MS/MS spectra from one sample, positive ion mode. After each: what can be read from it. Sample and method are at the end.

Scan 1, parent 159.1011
LARGE, >15%	97.0647 [C6H9O+ loss of C2H6O2]; 104.0361; 113.0414; 125.0026; 141.0909 [C8H13O2+ loss of H2O]
SMALL, <15%	58.0654; 81.0697 [C6H9+ loss of C2H6O3]; 95.0308; 95.0854 [C7H11+ loss of CH2O2 + H2O]; 97.0076; 106.9918; 116.0460; 117.9595; 123.0801 [C8H11O+ loss of 2 H2O]; 125.0509; 127.0521; 131.0857; 135.0233; 135.9695; 136.0575; 159.1009 [C8H15O3+ (precursor)]
Ion C8H15O3+, likely [M+H]+ of C8H14O3; structure open. Estimated probability 0.93. Observed at 3.6 min.

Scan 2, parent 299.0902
LARGE, >15%	161.0598 [C10H9O2+]; 225.0912 [C15H13O2+ loss of C2H2O3]; 253.0856 [C16H13O3+ loss of CH2O2]; 257.0804 [C15H13O4+ loss of C2H2O]; 299.0910 [C17H15O5+ (precursor)]
SMALL, <15%	107.0492 [C7H7O+]; 189.0544 [C11H9O3+]; 211.0749 [C14H11O2+ loss of C3H4O3]; 258.0844; 271.0970 [C16H15O4+ loss of CO]; 281.0806 [C17H13O4+ loss of H2O]
Ion formula C17H15O5+; adduct and structure open. Estimated probability 1.00. Observed at 3.7 min.

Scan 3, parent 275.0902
LARGE, >15%	119.0491 [C8H7O+]; 135.0439 [C8H7O2+]; 229.0856 [C14H13O3+ loss of CH2O2]
SMALL, <15%	107.0491 [C7H7O+]; 183.0803 [C13H11O+ loss of C2H4O4]; 211.0752 [C14H11O2+ loss of CH2O2 + H2O]
Ion C15H15O5+, likely [M+H]+ of C15H14O5; structure open. Likely class: Stilbenes. Estimated probability 0.97. Observed at 3.6 min.

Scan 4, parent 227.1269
LARGE, >15%	97.1012 [C7H13+]; 125.0960 [C8H13O+]; 153.0909 [C9H13O2+ loss of C3H6O2]; 189.1120 [C9H17O4+ loss of C3H2]; 227.1274 [C12H19O4+ (precursor)]
SMALL, <15%	55.0546 [C4H7+]; 67.0543 [C5H7+]; 79.0543; 81.0698 [C6H9+]; 83.0856 [C6H11+]; 93.0698 [C7H9+]; 107.0855 [C8H11+]; 109.0650; 109.1011 [C8H13+]; 135.0803 [C9H11O+ loss of C3H8O3]; 137.0961; 150.0913; 151.0949; 163.1483; 171.1014 [C9H15O3+ loss of C3H4O]
Ion formula C12H19O4+; adduct and structure open. Estimated probability 0.99. Observed at 3.7 min.

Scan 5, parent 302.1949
LARGE, >15%	88.0392 [C3H6NO2+]; 107.0491 [C7H7O+]; 224.1646 [C13H22NO2+ loss of C2H6O3]; 242.1745 [C13H24NO3+ loss of C2H4O2]; 248.1639 [C15H22NO2+ loss of 3 H2O]; 266.1752 [C15H24NO3+ loss of 2 H2O]; 302.1954 [C15H28NO5+ (precursor)]
SMALL, <15%	81.0698 [C6H9+]; 84.0811 [C5H10N+]; 95.0856 [C7H11+]; 101.0598 [C5H9O2+]; 105.0697 [C8H9+]; 107.0855 [C8H11+]; 121.1009 [C9H13+]; 131.0486 [C9H7O+]; 133.0640 [C9H9O+]; 145.1011 [C11H13+]; 185.1313; 206.1538 [C13H20NO+ loss of C2H8O4]; 238.1795 [C14H24NO2+ loss of CH2O2 + H2O]; 255.1116; 284.1817
Ion C15H28NO5+, likely [M+H]+ of C15H27NO5; structure open. Estimated probability 0.91. Observed at 3.7 min.

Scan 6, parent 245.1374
LARGE, >15%	83.0855 [C6H11+]; 97.1011 [C7H13+]; 107.0854 [C8H11+]; 125.0960 [C8H13O+]; 171.1014 [C9H15O3+ loss of C3H6O2]; 189.1120 [C9H17O4+ loss of C3H4O]; 245.1376 [C12H21O5+ (precursor)]
SMALL, <15%	55.0546 [C4H7+]; 57.0338 [C3H5O+]; 67.0543 [C5H7+]; 69.0336 [C4H5O+]; 79.0541 [C6H7+]; 81.0698 [C6H9+]; 93.0697 [C7H9+]; 109.1011 [C8H13+]; 135.0803 [C9H11O+]; 143.1065; 153.0910 [C9H13O2+ loss of C3H8O3]; 227.1269
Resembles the [M+H]+ spectrum of Diethyl 2-methyl-3-oxosuccinate (CCOC(=O)C(=O)C(C)C(=O)OCC, m/z 203.0914); the precursor differs by +C3H6. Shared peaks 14, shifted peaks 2. So [M+H]+ of C12H20O5. The link is tentative. Observed at 3.7 min.

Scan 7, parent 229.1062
LARGE, >15%	111.0440 [C6H7O2+]; 123.0440 [C7H7O2+]; 125.0597 [C7H9O2+]; 140.0467 [C7H8O3+•]; 153.0546 [C8H9O3+ loss of C3H8O2]; 155.0702 [C8H11O3+ loss of C3H6O2]; 164.9844; 165.0909 [C10H13O2+ loss of CH2O2 + H2O]; 181.0858 [C10H13O3+ loss of CH4O2]; 188.0000; 209.0597
SMALL, <15%	57.0338 [C3H5O+]; 75.0440 [C3H7O2+]; 95.0490 [C6H7O+]; 105.0696 [C8H9+]; 109.1013 [C8H13+]; 113.9636; 152.0469 [C8H8O3+•]; 154.9813; 155.0295; 193.0854 [C11H13O3+ loss of 2 H2O]; 199.0074
Ion C11H17O5+, likely [M+H]+ of C11H16O5; structure open. Estimated probability 0.99. Observed at 3.7 min.
Structure candidates for C11H16O5 [M+H]+, most likely first: 3-(2,6-dimethoxyphenoxy)propane-1,2-diol, COc1cccc(OC)c1OCC(O)CO (48%); 3-(2,3-dimethoxyphenoxy)propane-1,2-diol, COc1cccc(OCC(O)CO)c1OC (5%); not listed (47%)

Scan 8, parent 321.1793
LARGE, >15%	126.0913 [C7H12NO+]; 196.0967 [C10H14NO3+]; 261.1595 [C15H21N2O2+ loss of C2H4O2]
SMALL, <15%	55.0546; 83.0854 [C6H11+]; 108.0806 [C7H10N+]; 124.0752; 136.0757 [C8H10NO+]; 166.0863 [C9H12NO2+]; 168.1018 [C9H14NO2+]; 180.1021 [C10H14NO2+]; 233.1648 [C14H21N2O+ loss of C3H4O3]; 275.1744 [C16H23N2O2+ loss of CH2O2]; 285.1839; 303.1691; 321.1769 [C17H25N2O4+ (precursor)]
Tentative composition C17H25N2O4+. Estimated probability 0.81. Observed at 3.6 min.

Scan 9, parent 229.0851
LARGE, >15%	91.0542 [C7H7+]; 107.0491 [C7H7O+]; 119.0491 [C8H7O+]; 135.0439 [C8H7O2+ loss of C6H6O]; 164.9845; 183.0804 [C13H11O+ loss of CH2O2]; 188.0003; 209.0598; 211.0752 [C14H11O2+ loss of H2O]; 229.0856 [C14H13O3+ (precursor)]
SMALL, <15%	111.0440 [C6H7O2+]; 113.9637; 115.0864; 131.9739; 136.0518; 145.0644 [C10H9O+ loss of C4H4O2]; 154.9813; 155.0297; 165.0695 [C13H9+ loss of CH2O2 + H2O]; 193.0653 [C14H9O+ loss of 2 H2O]; 199.0076; 211.0080
C14H12O3, [M+H]+: Resveratrol or an isomer (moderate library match). Oc1ccc(C=Cc2cc(O)cc(O)c2)cc1. Belongs to Phenylpropanoids and polyketides > Stilbenes. May be an in-source fragment of scan 3. Observed at 3.6 min.

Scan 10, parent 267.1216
LARGE, >15%	69.0700 [C5H9+]; 79.0541 [C6H7+]; 81.0699 [C6H9+]; 95.0854 [C7H11+]; 97.0648 [C6H9O+]; 99.0441 [C5H7O2+]; 107.0493 [C7H7O+]; 109.0648 [C7H9O+]; 123.0804 [C8H11O+]; 125.0596 [C7H9O2+]; 135.0440 [C8H7O2+]; 147.0805 [C10H11O+]; 151.0753 [C9H11O2+]; 159.1170 [C12H15+]; 161.0963 [C11H13O+]; 169.0862 [C9H13O3+ loss of C5H6O2]; 189.1273 [C13H17O+ loss of CH2O4]; 203.1064 [C13H15O2+ loss of CH2O2 + H2O]; 203.1431; 207.1017 [C12H15O3+ loss of C2H4O2]; 231.1375; 267.1221 [C14H19O5+ (precursor)]
Ion formula C14H19O5+; adduct and structure open. Estimated probability 1.00. Observed at 3.6 min.

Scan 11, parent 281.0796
LARGE, >15%	144.0569 [C10H8O+•]; 209.0959 [C15H13O+ loss of C2O3]; 219.0801 [C16H11O+ loss of CH2O3]; 237.0907 [C16H13O2+ loss of CO2]; 263.0699 [C17H11O3+ loss of H2O]
SMALL, <15%	115.0542; 143.0491 [C10H7O+]; 181.0643 [C13H9O+]; 181.1013; 191.0853 [C15H11+ loss of C2H2O4]; 195.0801; 199.0386 [C12H7O3+ loss of C5H6O]; 217.0494 [C12H9O4+ loss of C5H4]; 229.0758; 235.0766; 253.0850 [C16H13O3+ loss of CO]
Ion formula C17H13O4+; adduct and structure open. Estimated probability 1.00. Observed at 3.8 min.

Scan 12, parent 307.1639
LARGE, >15%	138.0913 [C8H12NO+]; 152.0705 [C8H10NO2+]; 164.0705 [C9H10NO2+]; 182.0811 [C9H12NO3+]
SMALL, <15%	124.0759 [C7H10NO+]; 126.0913 [C7H12NO+]; 136.0753; 150.0547; 170.0810; 289.1416
Ion formula C16H23N2O4+; adduct and structure open. Estimated probability 0.99. Observed at 3.6 min.

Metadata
Organism: Equus quagga boehmi
Instrument: Q Exactive
Material: feces
Method: LC-MS/MS, Q Exactive, DDA
Extract: 50% methanol
Data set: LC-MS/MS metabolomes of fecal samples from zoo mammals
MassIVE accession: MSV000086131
